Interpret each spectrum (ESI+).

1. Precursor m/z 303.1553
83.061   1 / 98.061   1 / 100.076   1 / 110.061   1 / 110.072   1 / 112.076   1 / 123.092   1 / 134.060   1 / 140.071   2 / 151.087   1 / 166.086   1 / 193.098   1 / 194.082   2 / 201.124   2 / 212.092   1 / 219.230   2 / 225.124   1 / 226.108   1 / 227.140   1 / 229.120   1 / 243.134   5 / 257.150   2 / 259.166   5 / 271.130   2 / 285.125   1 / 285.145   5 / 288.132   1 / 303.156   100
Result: Best ion formula, uncertain: C13H23N2O6+. Eluted at 74 s.
Fragment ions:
83.061: C4H7N2+
98.061: C5H8NO+
100.076: C5H10NO+
110.061: C6H8NO+
112.076: C6H10NO+
123.092: C7H11N2+
134.060: C8H8NO+
140.071: C7H10NO2+
151.087: C8H11N2O+
166.086: C9H12NO2+
193.098: C10H13N2O2+
194.082: C10H12NO3+
201.124: C9H17N2O3+
212.092: C10H14NO4+ (C3H9NO2 lost)
225.124: C11H17N2O3+ (C2H6O3 lost)
226.108: C11H16NO4+ (C2H7NO2 lost)
227.140: C11H19N2O3+ (C2H4O3 lost)
243.134: C11H19N2O4+ (C2H4O2 lost)
257.150: C12H21N2O4+ (CH2O2 lost)
259.166: C12H23N2O4+ (CO2 lost)
271.130: C12H19N2O5+ (CH4O lost)
285.145: C13H21N2O5+ (H2O lost)
288.132: C12H20N2O6+•
303.156: C13H23N2O6+ (precursor)

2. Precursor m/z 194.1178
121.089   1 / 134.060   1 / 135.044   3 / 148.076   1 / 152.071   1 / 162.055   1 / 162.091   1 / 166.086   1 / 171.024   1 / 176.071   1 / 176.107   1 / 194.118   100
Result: The ion is C11H16NO2+. Eluted at 93 s.
Fragment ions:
121.089: C8H11N+•
134.060: C8H8NO+ (C3H8O lost)
135.044: C8H7O2+ (C3H9N lost)
148.076: C9H10NO+ (C2H6O lost)
152.071: C8H10NO2+ (C3H6 lost)
162.091: C10H12NO+ (CH4O lost)
166.086: C9H12NO2+ (C2H4 lost)
176.107: C11H14NO+ (H2O lost)
194.118: C11H16NO2+ (precursor)

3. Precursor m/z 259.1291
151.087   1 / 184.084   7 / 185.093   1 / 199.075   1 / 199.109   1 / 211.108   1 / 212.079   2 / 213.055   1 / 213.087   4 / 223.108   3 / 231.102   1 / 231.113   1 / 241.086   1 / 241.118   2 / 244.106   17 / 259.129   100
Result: Ion C11H19N2O5+, likely [M+H]+ of C11H18N2O5; structure open. Eluted at 110 s.
Candidates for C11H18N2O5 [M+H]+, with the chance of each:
aplysiapalythine C, CN=C1CC(O)(CO)CC(NCC(=O)O)=C1OC: 0.29
COC1=C(NC=C(O)CO)CC(O)(CO)CC1=N (in silico): 0.06
something else: 0.65
Fragment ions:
151.087: C8H11N2O+
184.084: C8H12N2O3+•
185.093: C8H13N2O3+ (C3H6O2 lost)
199.109: C9H15N2O3+ (C2H4O2 lost)
211.108: C10H15N2O3+ (CH4O2 lost)
212.079: C9H12N2O4+•
213.087: C9H13N2O4+ (C2H6O lost)
223.108: C11H15N2O3+ (2 H2O lost)
241.118: C11H17N2O4+ (H2O lost)
244.106: C10H16N2O5+•
259.129: C11H19N2O5+ (precursor)

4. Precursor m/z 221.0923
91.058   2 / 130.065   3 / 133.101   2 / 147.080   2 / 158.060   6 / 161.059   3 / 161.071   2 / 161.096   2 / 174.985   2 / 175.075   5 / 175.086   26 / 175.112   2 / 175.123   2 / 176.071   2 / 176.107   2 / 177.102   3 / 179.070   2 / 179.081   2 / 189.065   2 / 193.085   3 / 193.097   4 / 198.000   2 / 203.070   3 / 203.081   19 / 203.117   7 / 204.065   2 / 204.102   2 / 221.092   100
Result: Ion C11H13N2O3+, likely [M+H]+ of C11H12N2O3; structure open. Eluted at 105 s.
Fragment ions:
130.065: C9H8N+ (C2H5NO3 lost)
133.101: C10H13+ (CN2O3 lost)
147.080: C10H11O+ (CH2N2O2 lost)
158.060: C10H8NO+ (CH5NO2 lost)
161.059: C10H9O2+ (CH4N2O lost)
161.071: C9H9N2O+ (C2H4O2 lost)
175.086: C10H11N2O+ (CH2O2 lost)
176.071: C10H10NO2+ (CH3NO lost)
177.102: C10H13N2O+ (CO2 lost)
179.070: C10H11O3+ (CH2N2 lost)
189.065: C10H9N2O2+ (CH4O lost)
193.097: C10H13N2O2+ (CO lost)
203.081: C11H11N2O2+ (H2O lost)
204.065: C11H10NO3+ (NH3 lost)
221.092: C11H13N2O3+ (precursor)

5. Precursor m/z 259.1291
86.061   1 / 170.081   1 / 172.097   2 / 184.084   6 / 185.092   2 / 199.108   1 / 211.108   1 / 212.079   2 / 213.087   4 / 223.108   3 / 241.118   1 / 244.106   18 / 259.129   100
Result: Ion C11H19N2O5+, likely [M+H]+ of C11H18N2O5; structure open. Eluted at 69 s.
Candidates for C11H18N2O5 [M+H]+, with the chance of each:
aplysiapalythine C, CN=C1CC(O)(CO)CC(NCC(=O)O)=C1OC: 0.29
COC1=C(NC=C(O)CO)CC(O)(CO)CC1=N (in silico): 0.06
something else: 0.65
Fragment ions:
86.061: C4H8NO+
170.081: C8H12NO3+ (C3H7NO2 lost)
172.097: C8H14NO3+ (C3H5NO2 lost)
184.084: C8H12N2O3+•
185.092: C8H13N2O3+ (C3H6O2 lost)
199.108: C9H15N2O3+ (C2H4O2 lost)
211.108: C10H15N2O3+ (CH4O2 lost)
212.079: C9H12N2O4+•
213.087: C9H13N2O4+ (C2H6O lost)
223.108: C11H15N2O3+ (2 H2O lost)
244.106: C10H16N2O5+•
259.129: C11H19N2O5+ (precursor)

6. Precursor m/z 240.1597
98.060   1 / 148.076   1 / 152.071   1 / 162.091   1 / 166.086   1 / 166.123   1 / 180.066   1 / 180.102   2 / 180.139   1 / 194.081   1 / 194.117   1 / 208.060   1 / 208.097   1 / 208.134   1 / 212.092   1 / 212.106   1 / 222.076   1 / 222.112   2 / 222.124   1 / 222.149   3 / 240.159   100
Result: The ion is C13H22NO3+. Eluted at 98 s.
Fragment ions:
98.060: C5H8NO+
152.071: C8H10NO2+ (C5H12O lost)
162.091: C10H12NO+ (C3H10O2 lost)
166.086: C9H12NO2+ (C4H10O lost)
166.123: C10H16NO+ (C3H6O2 lost)
180.102: C10H14NO2+ (C3H8O lost)
180.139: C11H18NO+ (C2H4O2 lost)
194.117: C11H16NO2+ (C2H6O lost)
208.134: C12H18NO2+ (CH4O lost)
222.149: C13H20NO2+ (H2O lost)
240.159: C13H22NO3+ (precursor)

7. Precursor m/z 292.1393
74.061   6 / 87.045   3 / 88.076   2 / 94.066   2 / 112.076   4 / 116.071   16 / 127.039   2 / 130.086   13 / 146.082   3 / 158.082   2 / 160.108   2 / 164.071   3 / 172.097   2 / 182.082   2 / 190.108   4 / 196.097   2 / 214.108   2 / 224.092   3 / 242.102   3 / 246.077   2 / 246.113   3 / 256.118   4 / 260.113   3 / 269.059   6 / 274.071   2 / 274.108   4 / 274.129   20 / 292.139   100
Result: The ion is C12H22NO7+. Eluted at 66 s.
Fragment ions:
74.061: C3H8NO+
87.045: C4H7O2+
88.076: C4H10NO+
94.066: C6H8N+
112.076: C6H10NO+
116.071: C5H10NO2+
127.039: C6H7O3+
130.086: C6H12NO2+
146.082: C6H12NO3+
158.082: C7H12NO3+
164.071: C9H10NO2+
172.097: C8H14NO3+
182.082: C9H12NO3+
190.108: C8H16NO4+
196.097: C10H14NO3+ (C2H8O4 lost)
214.108: C10H16NO4+ (C2H6O3 lost)
224.092: C11H14NO4+ (CH8O3 lost)
242.102: C11H16NO5+ (CH6O2 lost)
256.118: C12H18NO5+ (2 H2O lost)
260.113: C11H18NO6+ (CH4O lost)
274.129: C12H20NO6+ (H2O lost)
292.139: C12H22NO7+ (precursor)

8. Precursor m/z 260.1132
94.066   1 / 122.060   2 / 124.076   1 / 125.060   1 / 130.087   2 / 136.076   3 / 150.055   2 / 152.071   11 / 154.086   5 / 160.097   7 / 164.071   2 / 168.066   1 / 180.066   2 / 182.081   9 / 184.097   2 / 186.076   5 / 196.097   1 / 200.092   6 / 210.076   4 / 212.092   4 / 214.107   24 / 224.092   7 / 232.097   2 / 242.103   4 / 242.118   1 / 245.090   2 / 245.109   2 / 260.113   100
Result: Ion C11H18NO6+, likely [M+H]+ of C11H17NO6; structure open. Class: Carboxylic acids and derivatives. Eluted at 88 s.
Fragment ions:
94.066: C6H8N+
122.060: C7H8NO+
124.076: C7H10NO+
125.060: C7H9O2+
130.087: C6H12NO2+
136.076: C8H10NO+
150.055: C8H8NO2+
152.071: C8H10NO2+
154.086: C8H12NO2+
160.097: C7H14NO3+
164.071: C9H10NO2+ (C2H8O4 lost)
168.066: C8H10NO3+ (C3H8O3 lost)
180.066: C9H10NO3+ (C2H8O3 lost)
182.081: C9H12NO3+ (C2H6O3 lost)
184.097: C9H14NO3+ (C2H4O3 lost)
186.076: C8H12NO4+ (C3H6O2 lost)
196.097: C10H14NO3+ (CH2O2 + H2O lost)
200.092: C9H14NO4+ (C2H4O2 lost)
210.076: C10H12NO4+ (CH6O2 lost)
212.092: C10H14NO4+ (CH4O2 lost)
214.107: C10H16NO4+ (CH2O2 lost)
224.092: C11H14NO4+ (2 H2O lost)
242.103: C11H16NO5+ (H2O lost)
260.113: C11H18NO6+ (precursor)

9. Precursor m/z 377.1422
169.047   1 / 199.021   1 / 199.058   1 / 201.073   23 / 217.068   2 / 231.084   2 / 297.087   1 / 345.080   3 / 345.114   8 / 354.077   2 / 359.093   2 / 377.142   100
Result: Ion C14H26NaO10+, likely [M+Na]+ of C14H26O10; structure open. Class: Organooxygen compounds. Eluted at 65 s.
Fragment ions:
169.047: C6H10NaO4+
199.021: C6H8NaO6+
199.058: C7H12NaO5+
201.073: C7H14NaO5+
217.068: C7H14NaO6+
231.084: C8H16NaO6+
377.142: C14H26NaO10+ (precursor)

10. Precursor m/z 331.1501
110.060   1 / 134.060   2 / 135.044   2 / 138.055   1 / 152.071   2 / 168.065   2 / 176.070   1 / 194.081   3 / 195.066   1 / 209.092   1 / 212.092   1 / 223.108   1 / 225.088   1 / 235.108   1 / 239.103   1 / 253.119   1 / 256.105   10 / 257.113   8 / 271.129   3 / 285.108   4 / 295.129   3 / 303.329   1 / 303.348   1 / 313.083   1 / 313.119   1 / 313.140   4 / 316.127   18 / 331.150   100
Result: The ion is C14H23N2O7+. Class: Carboxylic acids and derivatives. Eluted at 77 s.
Fragment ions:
110.060: C6H8NO+
134.060: C8H8NO+
135.044: C8H7O2+
138.055: C7H8NO2+
152.071: C8H10NO2+
168.065: C8H10NO3+
176.070: C10H10NO2+
194.081: C10H12NO3+
195.066: C10H11O4+
209.092: C10H13N2O3+
212.092: C10H14NO4+
223.108: C11H15N2O3+
225.088: C10H13N2O4+
235.108: C12H15N2O3+ (C2H8O4 lost)
239.103: C11H15N2O4+ (C3H8O3 lost)
253.119: C12H17N2O4+ (C2H6O3 lost)
256.105: C11H16N2O5+•
257.113: C11H17N2O5+ (C3H6O2 lost)
271.129: C12H19N2O5+ (C2H4O2 lost)
285.108: C12H17N2O6+ (C2H6O lost)
295.129: C14H19N2O5+ (2 H2O lost)
313.140: C14H21N2O6+ (H2O lost)
316.127: C13H20N2O7+•
331.150: C14H23N2O7+ (precursor)

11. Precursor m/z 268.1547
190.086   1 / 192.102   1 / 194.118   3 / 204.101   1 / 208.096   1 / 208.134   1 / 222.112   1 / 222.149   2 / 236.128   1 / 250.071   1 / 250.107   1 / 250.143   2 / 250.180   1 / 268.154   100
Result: The ion is C14H22NO4+. Eluted at 97 s.
Fragment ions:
190.086: C11H12NO2+ (C3H10O2 lost)
192.102: C11H14NO2+ (C3H8O2 lost)
194.118: C11H16NO2+ (C3H6O2 lost)
204.101: C12H14NO2+ (C2H8O2 lost)
208.096: C11H14NO3+ (C3H8O lost)
208.134: C12H18NO2+ (C2H4O2 lost)
222.112: C12H16NO3+ (C2H6O lost)
222.149: C13H20NO2+ (CH2O2 lost)
236.128: C13H18NO3+ (CH4O lost)
268.154: C14H22NO4+ (precursor)

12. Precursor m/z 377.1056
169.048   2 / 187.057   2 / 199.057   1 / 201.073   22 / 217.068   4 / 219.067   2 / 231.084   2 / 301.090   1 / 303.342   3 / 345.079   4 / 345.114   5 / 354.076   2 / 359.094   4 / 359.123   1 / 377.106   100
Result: Ion C13H22NaO11+, likely [M+Na]+ of C13H22O11; structure open. Eluted at 67 s.
Fragment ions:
169.048: C6H10NaO4+
187.057: C6H12NaO5+
199.057: C7H12NaO5+
201.073: C7H14NaO5+
217.068: C7H14NaO6+
231.084: C8H16NaO6+
301.090: C11H18NaO8+ (C2H4O3 lost)
345.079: C12H18NaO10+ (CH4O lost)
377.106: C13H22NaO11+ (precursor)

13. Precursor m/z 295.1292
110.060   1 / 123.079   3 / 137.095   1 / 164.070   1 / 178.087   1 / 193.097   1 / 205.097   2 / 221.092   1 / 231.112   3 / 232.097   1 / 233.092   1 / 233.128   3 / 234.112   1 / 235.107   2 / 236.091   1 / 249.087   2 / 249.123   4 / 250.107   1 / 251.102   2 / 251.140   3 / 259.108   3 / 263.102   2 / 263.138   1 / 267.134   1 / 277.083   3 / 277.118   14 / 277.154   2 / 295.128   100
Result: The ion is C14H19N2O5+. Eluted at 107 s.
Fragment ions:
110.060: C6H8NO+
164.070: C9H10NO2+
178.087: C10H12NO2+
193.097: C10H13N2O2+
205.097: C11H13N2O2+ (C3H6O3 lost)
221.092: C11H13N2O3+ (C3H6O2 lost)
232.097: C13H14NO3+ (CH5NO2 lost)
233.092: C12H13N2O3+ (C2H6O2 lost)
233.128: C13H17N2O2+ (CH2O3 lost)
249.087: C12H13N2O4+ (C2H6O lost)
249.123: C13H17N2O3+ (CH2O2 lost)
251.140: C13H19N2O3+ (CO2 lost)
259.108: C14H15N2O3+ (2 H2O lost)
267.134: C13H19N2O4+ (CO lost)
277.118: C14H17N2O4+ (H2O lost)
295.128: C14H19N2O5+ (precursor)

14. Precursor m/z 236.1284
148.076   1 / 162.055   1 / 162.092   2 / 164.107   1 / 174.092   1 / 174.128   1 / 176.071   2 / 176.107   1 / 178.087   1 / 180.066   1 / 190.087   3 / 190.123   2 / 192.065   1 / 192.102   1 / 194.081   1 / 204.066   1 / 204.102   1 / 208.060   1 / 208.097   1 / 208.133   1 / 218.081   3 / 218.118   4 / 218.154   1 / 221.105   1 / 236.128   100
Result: The ion is C13H18NO3+. Eluted at 107 s.
Fragment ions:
148.076: C9H10NO+ (C4H8O2 lost)
162.055: C9H8NO2+ (C4H10O lost)
162.092: C10H12NO+ (C3H6O2 lost)
164.107: C10H14NO+ (C3H4O2 lost)
174.092: C11H12NO+ (C2H6O2 lost)
174.128: C12H16N+ (CH2O3 lost)
176.071: C10H10NO2+ (C3H8O lost)
176.107: C11H14NO+ (C2H4O2 lost)
178.087: C10H12NO2+ (C3H6O lost)
180.066: C9H10NO3+ (C4H8 lost)
190.087: C11H12NO2+ (C2H6O lost)
190.123: C12H16NO+ (CH2O2 lost)
192.065: C10H10NO3+ (C3H8 lost)
192.102: C11H14NO2+ (C2H4O lost)
194.081: C10H12NO3+ (C3H6 lost)
204.102: C12H14NO2+ (CH4O lost)
208.097: C11H14NO3+ (C2H4 lost)
208.133: C12H18NO2+ (CO lost)
218.118: C13H16NO2+ (H2O lost)
221.105: C12H15NO3+•
236.128: C13H18NO3+ (precursor)

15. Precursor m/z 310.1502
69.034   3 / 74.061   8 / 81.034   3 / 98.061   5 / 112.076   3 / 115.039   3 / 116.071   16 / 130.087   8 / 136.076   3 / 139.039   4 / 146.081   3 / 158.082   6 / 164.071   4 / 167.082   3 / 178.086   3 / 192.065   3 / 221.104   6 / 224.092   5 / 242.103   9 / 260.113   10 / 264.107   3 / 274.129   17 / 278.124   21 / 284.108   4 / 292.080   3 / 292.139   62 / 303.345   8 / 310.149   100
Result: Ion C12H24NO8+, likely [M+H]+ of C12H23NO8; structure open. Eluted at 62 s.
Candidates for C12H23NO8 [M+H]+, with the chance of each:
COC1OC(CO)C(O)C(O)C1C(O)C1NCC(O)C1O: 0.05
COC1OC(CO)C(O)C(C(O)C2NCC(O)C2O)C1O: 0.04
COC1OC(CN2CC(O)C(O)C2CO)C(O)C(O)C1O: 0.03
something else: 0.88
Fragment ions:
69.034: C4H5O+
74.061: C3H8NO+
81.034: C5H5O+
98.061: C5H8NO+
112.076: C6H10NO+
115.039: C5H7O3+
116.071: C5H10NO2+
130.087: C6H12NO2+
136.076: C8H10NO+
139.039: C7H7O3+
146.081: C6H12NO3+
158.082: C7H12NO3+
164.071: C9H10NO2+
178.086: C10H12NO2+
192.065: C10H10NO3+
224.092: C11H14NO4+ (CH10O4 lost)
242.103: C11H16NO5+ (CH8O3 lost)
260.113: C11H18NO6+ (CH6O2 lost)
274.129: C12H20NO6+ (2 H2O lost)
278.124: C11H20NO7+ (CH4O lost)
292.139: C12H22NO7+ (H2O lost)
310.149: C12H24NO8+ (precursor)

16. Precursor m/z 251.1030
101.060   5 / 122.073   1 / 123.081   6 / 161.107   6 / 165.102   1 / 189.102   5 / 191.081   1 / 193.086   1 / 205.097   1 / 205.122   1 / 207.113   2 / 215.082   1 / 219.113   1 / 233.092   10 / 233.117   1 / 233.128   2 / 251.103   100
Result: The ion is C12H15N2O4+. Eluted at 95 s.
Fragment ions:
101.060: C5H9O2+
123.081: C8H11O+
161.107: C10H13N2+ (C2H2O4 lost)
165.102: C9H13N2O+ (C3H2O3 lost)
189.102: C11H13N2O+ (CH2O3 lost)
191.081: C10H11N2O2+ (C2H4O2 lost)
193.086: C11H13O3+ (CH2N2O lost)
205.097: C11H13N2O2+ (CH2O2 lost)
207.113: C11H15N2O2+ (CO2 lost)
215.082: C12H11N2O2+ (2 H2O lost)
233.092: C12H13N2O3+ (H2O lost)
251.103: C12H15N2O4+ (precursor)

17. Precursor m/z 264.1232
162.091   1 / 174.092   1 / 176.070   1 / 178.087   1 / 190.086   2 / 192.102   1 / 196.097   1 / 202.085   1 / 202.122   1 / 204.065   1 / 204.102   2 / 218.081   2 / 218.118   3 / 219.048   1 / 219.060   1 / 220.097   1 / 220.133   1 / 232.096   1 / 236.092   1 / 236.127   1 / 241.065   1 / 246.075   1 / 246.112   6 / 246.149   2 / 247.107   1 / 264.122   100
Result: The ion is C14H18NO4+. Eluted at 97 s.
Fragment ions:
162.091: C10H12NO+
174.092: C11H12NO+ (C3H6O3 lost)
176.070: C10H10NO2+ (C4H8O2 lost)
178.087: C10H12NO2+ (C4H6O2 lost)
190.086: C11H12NO2+ (C3H6O2 lost)
192.102: C11H14NO2+ (C3H4O2 lost)
196.097: C10H14NO3+ (C4H4O lost)
202.122: C13H16NO+ (CH2O3 lost)
204.065: C11H10NO3+ (C3H8O lost)
204.102: C12H14NO2+ (C2H4O2 lost)
218.118: C13H16NO2+ (CH2O2 lost)
220.097: C12H14NO3+ (C2H4O lost)
220.133: C13H18NO2+ (CO2 lost)
236.092: C12H14NO4+ (C2H4 lost)
246.112: C14H16NO3+ (H2O lost)
264.122: C14H18NO4+ (precursor)

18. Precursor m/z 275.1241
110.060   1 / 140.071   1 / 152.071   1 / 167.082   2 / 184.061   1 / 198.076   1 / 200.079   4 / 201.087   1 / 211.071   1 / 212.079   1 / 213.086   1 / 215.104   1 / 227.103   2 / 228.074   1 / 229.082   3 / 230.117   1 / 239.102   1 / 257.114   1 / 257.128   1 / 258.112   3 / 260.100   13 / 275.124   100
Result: Ion C11H19N2O6+, likely [M+H]+ of C11H18N2O6; structure open. Eluted at 64 s.
Fragment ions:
110.060: C6H8NO+
140.071: C7H10NO2+
152.071: C8H10NO2+
167.082: C8H11N2O2+
184.061: C8H10NO4+ (C3H9NO2 lost)
198.076: C9H12NO4+ (C2H7NO2 lost)
200.079: C8H12N2O4+•
201.087: C8H13N2O4+ (C3H6O2 lost)
211.071: C9H11N2O4+ (C2H8O2 lost)
215.104: C9H15N2O4+ (C2H4O2 lost)
227.103: C10H15N2O4+ (CH4O2 lost)
229.082: C9H13N2O5+ (C2H6O lost)
239.102: C11H15N2O4+ (2 H2O lost)
257.114: C11H17N2O5+ (H2O lost)
260.100: C10H16N2O6+•
275.124: C11H19N2O6+ (precursor)

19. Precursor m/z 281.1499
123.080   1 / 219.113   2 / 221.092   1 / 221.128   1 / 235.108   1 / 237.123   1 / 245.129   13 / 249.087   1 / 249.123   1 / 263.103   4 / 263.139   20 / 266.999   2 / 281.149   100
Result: The ion is C14H21N2O4+. Eluted at 100 s.
Candidates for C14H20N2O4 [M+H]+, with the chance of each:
NCCCC(NC(Cc1ccccc1)C(=O)O)C(=O)O: 0.16
2,5-bis(propylamino)terephthalic acid, CCCNc1cc(C(=O)O)c(NCCC)cc1C(=O)O: 0.09
something else: 0.75
Fragment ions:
219.113: C12H15N2O2+ (C2H6O2 lost)
221.092: C11H13N2O3+ (C3H8O lost)
221.128: C12H17N2O2+ (C2H4O2 lost)
235.108: C12H15N2O3+ (C2H6O lost)
237.123: C12H17N2O3+ (C2H4O lost)
245.129: C14H17N2O2+ (2 H2O lost)
249.123: C13H17N2O3+ (CH4O lost)
263.139: C14H19N2O3+ (H2O lost)
281.149: C14H21N2O4+ (precursor)

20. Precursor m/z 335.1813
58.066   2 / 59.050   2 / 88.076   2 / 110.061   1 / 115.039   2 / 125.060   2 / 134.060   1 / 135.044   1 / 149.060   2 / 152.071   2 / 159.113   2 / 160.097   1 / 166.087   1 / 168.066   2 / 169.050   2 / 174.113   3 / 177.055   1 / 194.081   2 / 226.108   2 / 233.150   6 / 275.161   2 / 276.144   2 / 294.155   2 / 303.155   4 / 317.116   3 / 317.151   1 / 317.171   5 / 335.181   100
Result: Best ion formula, uncertain: C14H27N2O7+. Eluted at 76 s.
Fragment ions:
58.066: C3H8N+
59.050: C3H7O+
88.076: C4H10NO+
110.061: C6H8NO+
115.039: C5H7O3+
125.060: C7H9O2+
134.060: C8H8NO+
135.044: C8H7O2+
149.060: C9H9O2+
152.071: C8H10NO2+
159.113: C7H15N2O2+
160.097: C7H14NO3+
166.087: C9H12NO2+
168.066: C8H10NO3+
169.050: C8H9O4+
174.113: C8H16NO3+
177.055: C10H9O3+
226.108: C11H16NO4+
233.150: C10H21N2O4+
275.161: C12H23N2O5+ (C2H4O2 lost)
276.144: C12H22NO6+ (C2H5NO lost)
294.155: C12H24NO7+ (C2H3N lost)
303.155: C13H23N2O6+ (CH4O lost)
317.171: C14H25N2O6+ (H2O lost)
335.181: C14H27N2O7+ (precursor)

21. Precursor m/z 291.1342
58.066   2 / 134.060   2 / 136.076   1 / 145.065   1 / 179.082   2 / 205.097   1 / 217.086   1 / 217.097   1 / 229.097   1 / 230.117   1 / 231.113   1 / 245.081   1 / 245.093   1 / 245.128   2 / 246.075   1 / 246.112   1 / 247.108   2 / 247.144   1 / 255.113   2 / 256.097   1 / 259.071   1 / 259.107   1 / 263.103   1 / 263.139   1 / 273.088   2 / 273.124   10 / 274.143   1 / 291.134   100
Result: The ion is C15H19N2O4+. Eluted at 110 s.
Fragment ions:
58.066: C3H8N+
134.060: C8H8NO+
136.076: C8H10NO+
145.065: C10H9O+
179.082: C9H11N2O2+
205.097: C11H13N2O2+ (C4H6O2 lost)
217.086: C13H13O3+ (C2H6N2O lost)
217.097: C12H13N2O2+ (C3H6O2 lost)
229.097: C13H13N2O2+ (C2H6O2 lost)
230.117: C14H16NO2+ (CH3NO2 lost)
231.113: C13H15N2O2+ (C2H4O2 lost)
245.081: C14H13O4+ (CH6N2 lost)
245.093: C13H13N2O3+ (C2H6O lost)
245.128: C14H17N2O2+ (CH2O2 lost)
246.112: C14H16NO3+ (CH3NO lost)
247.108: C13H15N2O3+ (C2H4O lost)
247.144: C14H19N2O2+ (CO2 lost)
255.113: C15H15N2O2+ (2 H2O lost)
256.097: C15H14NO3+ (H2O + NH3 lost)
263.103: C13H15N2O4+ (C2H4 lost)
263.139: C14H19N2O3+ (CO lost)
273.124: C15H17N2O3+ (H2O lost)
291.134: C15H19N2O4+ (precursor)

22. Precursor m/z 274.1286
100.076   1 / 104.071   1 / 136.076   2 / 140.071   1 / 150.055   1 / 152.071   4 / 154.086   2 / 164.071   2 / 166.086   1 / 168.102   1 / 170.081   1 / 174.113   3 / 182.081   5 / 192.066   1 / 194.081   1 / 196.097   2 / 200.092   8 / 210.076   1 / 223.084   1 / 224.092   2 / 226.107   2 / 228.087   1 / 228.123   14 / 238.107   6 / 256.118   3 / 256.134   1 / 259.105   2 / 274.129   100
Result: Ion C12H20NO6+, likely [M+H]+ of C12H19NO6; structure open. Class: Carboxylic acids and derivatives. Eluted at 100 s.
Fragment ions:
100.076: C5H10NO+
104.071: C4H10NO2+
136.076: C8H10NO+
140.071: C7H10NO2+
150.055: C8H8NO2+
152.071: C8H10NO2+
154.086: C8H12NO2+
164.071: C9H10NO2+
166.086: C9H12NO2+
168.102: C9H14NO2+
170.081: C8H12NO3+
174.113: C8H16NO3+
182.081: C9H12NO3+ (C3H8O3 lost)
192.066: C10H10NO3+ (C2H10O3 lost)
194.081: C10H12NO3+ (C2H8O3 lost)
196.097: C10H14NO3+ (C2H6O3 lost)
200.092: C9H14NO4+ (C3H6O2 lost)
210.076: C10H12NO4+ (C2H8O2 lost)
224.092: C11H14NO4+ (CH6O2 lost)
226.107: C11H16NO4+ (CH4O2 lost)
228.087: C10H14NO5+ (C2H6O lost)
228.123: C11H18NO4+ (CH2O2 lost)
238.107: C12H16NO4+ (2 H2O lost)
256.118: C12H18NO5+ (H2O lost)
259.105: C11H17NO6+•
274.129: C12H20NO6+ (precursor)

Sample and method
Listed for the study as a whole: Synechococcus, environmental samples
MS platform: Orbitrap QExactive HF
Study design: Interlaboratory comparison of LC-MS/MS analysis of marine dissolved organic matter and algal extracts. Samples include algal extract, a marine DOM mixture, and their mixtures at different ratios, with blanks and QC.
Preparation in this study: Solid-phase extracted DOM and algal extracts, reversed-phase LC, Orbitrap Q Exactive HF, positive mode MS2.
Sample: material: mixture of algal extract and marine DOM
Project: DOM Interlab-LCMS 2021 - lab15
Repository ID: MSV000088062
